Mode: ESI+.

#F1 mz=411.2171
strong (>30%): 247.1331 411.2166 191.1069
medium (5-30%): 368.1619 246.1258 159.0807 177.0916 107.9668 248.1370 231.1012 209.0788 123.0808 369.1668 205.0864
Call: Precursor ion composition C25H31O5+; no structure assigned. Eluted at 7.7 min.
Peak assignments: 411.2166 = C25H31O5+ (precursor); 368.1619 = C22H24O5+•; 247.1331 = C15H19O3+; 246.1258 = C15H18O3+•; 231.1012 = C14H15O3+; 205.0864 = C12H13O3+; 191.1069 = C12H15O2+; 177.0916 = C11H13O2+; 159.0807 = C11H11O+

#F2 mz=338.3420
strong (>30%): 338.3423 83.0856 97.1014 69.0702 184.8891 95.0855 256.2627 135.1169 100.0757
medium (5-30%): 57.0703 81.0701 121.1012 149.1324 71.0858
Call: Level 3: C22H43NO | [M+H]+ | FA 22:1 amide or isomer. Eluted at 8.0 min.
Peak assignments: 338.3423 = C22H44NO+ (precursor); 149.1324 = C11H17+; 135.1169 = C10H15+; 121.1012 = C9H13+; 100.0757 = C5H10NO+; 97.1014 = C7H13+; 95.0855 = C7H11+; 83.0856 = C6H11+; 81.0701 = C6H9+; 71.0858 = C5H11+; 69.0702 = C5H9+; 57.0703 = C4H9+

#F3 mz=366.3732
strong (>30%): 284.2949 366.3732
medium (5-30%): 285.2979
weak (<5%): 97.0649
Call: Likely formula C24H47NO ([M+H]+, ion C24H48NO+). Eluted at 8.4 min.
Peak assignments: 366.3732 = C24H48NO+ (precursor); 284.2949 = C18H38NO+ (C6H10 lost); 97.0649 = C6H9O+
Structure candidates for C24H47NO [M+H]+, most likely first: N-cyclohexyloctadecanamide, CCCCCCCCCCCCCCCCCC(=O)NC1CCCCC1: 36%; other: 64%

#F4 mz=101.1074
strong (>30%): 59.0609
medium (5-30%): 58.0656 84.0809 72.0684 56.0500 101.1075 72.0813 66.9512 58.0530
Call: Likely formula C5H12N2 ([M+H]+, ion C5H13N2+). Eluted at 9.4 min.
Peak assignments: 101.1075 = C5H13N2+ (precursor); 84.0809 = C5H10N+ (NH3 lost); 72.0813 = C4H10N+ (CH3N lost); 59.0609 = C2H7N2+ (C3H6 lost); 58.0656 = C3H8N+ (C2H5N lost); 56.0500 = C3H6N+ (C2H7N lost)
Structure candidates for C5H12N2 [M+H]+, most likely first: N'-propylethene-1,2-diamine, CCCNC=CN: 27%; ethyl(propyl)diazene, CCCN=NCC: 6%; other: 67%

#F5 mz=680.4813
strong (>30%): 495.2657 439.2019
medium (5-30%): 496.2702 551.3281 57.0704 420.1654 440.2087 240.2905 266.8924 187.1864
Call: Ion formula C42H67NO4P+; adduct and structure open. Another ion of the same compound would help confirm this. Eluted at 9.5 min.
Peak assignments: 551.3281 = C34H48O4P+; 495.2657 = C30H40O4P+; 57.0704 = C4H9+

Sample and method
Sample origin: Homo sapiens
Acquired on: Q Exactive
Study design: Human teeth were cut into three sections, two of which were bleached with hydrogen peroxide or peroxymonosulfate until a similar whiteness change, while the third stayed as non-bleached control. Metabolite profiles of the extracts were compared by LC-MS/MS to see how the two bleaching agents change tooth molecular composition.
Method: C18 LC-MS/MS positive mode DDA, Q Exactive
Treatment: peroxymonosulfate bleaching
Material: tooth crown (enamel and dentin)
Project: phase 3 300 human teeth samples
Keywords: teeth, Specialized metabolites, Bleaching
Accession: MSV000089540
